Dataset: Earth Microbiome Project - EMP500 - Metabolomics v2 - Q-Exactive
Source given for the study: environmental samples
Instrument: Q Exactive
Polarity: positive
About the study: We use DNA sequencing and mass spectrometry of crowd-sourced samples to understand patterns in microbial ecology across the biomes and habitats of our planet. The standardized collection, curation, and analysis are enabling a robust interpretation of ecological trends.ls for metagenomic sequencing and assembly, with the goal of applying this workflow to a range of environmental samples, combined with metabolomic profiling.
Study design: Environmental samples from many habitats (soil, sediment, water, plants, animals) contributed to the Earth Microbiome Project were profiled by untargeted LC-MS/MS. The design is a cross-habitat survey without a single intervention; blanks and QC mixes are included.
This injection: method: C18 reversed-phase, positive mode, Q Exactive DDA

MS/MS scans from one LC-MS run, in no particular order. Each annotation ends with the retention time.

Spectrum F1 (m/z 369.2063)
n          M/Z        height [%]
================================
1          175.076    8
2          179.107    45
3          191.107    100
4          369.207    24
Ion formula C23H29O4+; adduct and structure open. Estimated probability 0.99. Eluted at 6.4 min.

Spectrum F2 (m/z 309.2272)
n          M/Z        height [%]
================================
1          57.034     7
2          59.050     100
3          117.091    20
Likely formula C15H32O6 ([M+H]+, ion C15H33O6+). Estimated probability 1.00. Eluted at 3.4 min.
Chance of each structure for C15H32O6 [M+H]+: 0.28 PPG (5), CC(O)COC(C)COC(C)COC(C)COC(C)CO | 0.08 CC(O)COCC(C)OC(C)COCC(C)OC(C)CO | 0.04 CC(O)COC(C)COCC(C)OCC(C)OCC(C)O | 0.03 OCCCOCCCOCCCOCCCOCCCO | 0.57 none of these

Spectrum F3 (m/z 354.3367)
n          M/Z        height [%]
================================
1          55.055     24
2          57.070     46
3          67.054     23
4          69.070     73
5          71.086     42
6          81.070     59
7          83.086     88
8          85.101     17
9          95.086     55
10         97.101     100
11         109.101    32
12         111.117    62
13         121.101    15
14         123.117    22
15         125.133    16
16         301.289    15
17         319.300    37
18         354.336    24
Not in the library, but it fragments like FA 22:1 amide offset by +15.9949 = +O. (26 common, 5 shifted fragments) Likely C22H43NO2, observed as [M+H]+. Reads as an extra oxygen (hydroxylated or oxidized form). The link is tentative. Eluted at 8.0 min.

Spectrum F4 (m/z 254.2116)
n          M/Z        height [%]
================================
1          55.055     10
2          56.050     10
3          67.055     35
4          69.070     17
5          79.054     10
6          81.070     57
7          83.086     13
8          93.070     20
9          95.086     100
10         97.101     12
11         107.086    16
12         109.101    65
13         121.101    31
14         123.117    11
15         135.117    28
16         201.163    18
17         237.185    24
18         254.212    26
Ion formula C15H28NO2+; adduct and structure open. Estimated probability 1.00. Eluted at 5.3 min.

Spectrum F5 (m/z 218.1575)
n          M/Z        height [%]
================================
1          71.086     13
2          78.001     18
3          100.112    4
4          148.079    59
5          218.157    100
Likely formula C11H23NOS ([M+H]+, ion C11H24NOS+). Estimated probability 0.94. Eluted at 5.0 min.

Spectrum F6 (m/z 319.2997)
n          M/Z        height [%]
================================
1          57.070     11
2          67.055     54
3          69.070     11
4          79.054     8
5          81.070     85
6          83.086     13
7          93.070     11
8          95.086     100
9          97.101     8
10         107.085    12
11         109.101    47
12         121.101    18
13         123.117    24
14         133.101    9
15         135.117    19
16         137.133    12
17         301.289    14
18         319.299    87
Fragment formulas: 95.086 C7H11+, 81.070 C6H9+, 67.055 C5H7+. Ion formula C22H39O+; adduct and structure open. Estimated probability 1.00. Eluted at 7.2 min.

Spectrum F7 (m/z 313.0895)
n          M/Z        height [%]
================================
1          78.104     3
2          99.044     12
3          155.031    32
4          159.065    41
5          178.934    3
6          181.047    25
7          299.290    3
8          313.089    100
Main product ions: 159.065 C7H11O4+, 155.031 C5H8NaO4+. Likely formula C12H18O8 ([M+Na]+, ion C12H18NaO8+). Estimated probability 0.99. Eluted at 3.6 min.
Chance of each structure for C12H18O8 [M+Na]+: 0.17 COC(=O)CCC(=O)OCCOC(=O)CCC(=O)OC | 0.11 2-(2-acetyloxypropanoyloxy)ethyl 2-acetyloxypropanoate, CC(=O)OC(C)C(=O)OCCOC(=O)C(C)OC(C)=O | 0.10 2,3-diacetyloxypropyl 2-acetyloxypropanoate, CC(=O)OCC(COC(=O)C(C)OC(C)=O)OC(C)=O | 0.09 2-(3-acetyloxypropanoyloxy)ethyl 3-acetyloxypropanoate, CC(=O)OCCC(=O)OCCOC(=O)CCOC(C)=O | 0.53 none of these

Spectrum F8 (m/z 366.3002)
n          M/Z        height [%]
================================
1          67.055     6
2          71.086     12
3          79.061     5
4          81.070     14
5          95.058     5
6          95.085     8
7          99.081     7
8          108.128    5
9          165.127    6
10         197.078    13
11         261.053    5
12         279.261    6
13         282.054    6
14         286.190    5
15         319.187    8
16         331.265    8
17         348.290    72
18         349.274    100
Fragments: 349.274 C22H37O3+, 348.290 C22H38NO2+, 81.070 C6H9+. Ion formula C22H40NO3+; adduct and structure open. Estimated probability 1.00. Eluted at 6.7 min.
Chance of each structure for C22H36O3 [M+NH4]+: 0.30 Anacardic acid, CCCCCCCCCCCCCCCc1cccc(O)c1C(=O)O | 0.03 12,15-Epoxy-13,14-dimethyleicosa-10,12,14-trienoic acid, CCCCCc1oc(C=CCCCCCCCCC(=O)O)c(C)c1C | 0.67 none of these

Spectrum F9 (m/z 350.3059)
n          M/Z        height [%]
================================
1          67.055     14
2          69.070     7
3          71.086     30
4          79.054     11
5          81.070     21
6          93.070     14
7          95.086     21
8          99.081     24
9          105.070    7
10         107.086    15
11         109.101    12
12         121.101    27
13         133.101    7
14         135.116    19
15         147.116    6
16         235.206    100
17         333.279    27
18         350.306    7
Ion formula C22H40NO2+; adduct and structure open. Estimated probability 1.00. Eluted at 7.2 min.

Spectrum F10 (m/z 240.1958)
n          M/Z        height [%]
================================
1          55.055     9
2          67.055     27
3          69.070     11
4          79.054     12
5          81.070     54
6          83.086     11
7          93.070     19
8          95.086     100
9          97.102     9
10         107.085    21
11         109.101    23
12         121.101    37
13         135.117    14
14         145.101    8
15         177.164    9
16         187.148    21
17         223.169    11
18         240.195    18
Peaks explained: 121.101 C9H13+, 95.086 C7H11+, 81.070 C6H9+. Ion formula C14H26NO2+; adduct and structure open. Estimated probability 0.99. Eluted at 4.9 min.
